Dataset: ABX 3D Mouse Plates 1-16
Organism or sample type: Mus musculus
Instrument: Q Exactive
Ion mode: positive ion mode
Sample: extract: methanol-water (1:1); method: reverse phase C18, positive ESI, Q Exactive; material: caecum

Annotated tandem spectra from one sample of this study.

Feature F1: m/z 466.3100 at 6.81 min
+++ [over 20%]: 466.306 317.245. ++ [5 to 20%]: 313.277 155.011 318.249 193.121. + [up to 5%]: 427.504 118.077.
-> No annotation.

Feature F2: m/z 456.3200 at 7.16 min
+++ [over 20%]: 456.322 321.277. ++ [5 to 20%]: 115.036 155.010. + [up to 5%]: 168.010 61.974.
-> Not annotated.

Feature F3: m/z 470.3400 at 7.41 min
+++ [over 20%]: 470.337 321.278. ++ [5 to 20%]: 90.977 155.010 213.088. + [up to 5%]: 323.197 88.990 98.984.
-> No confident match or formula.
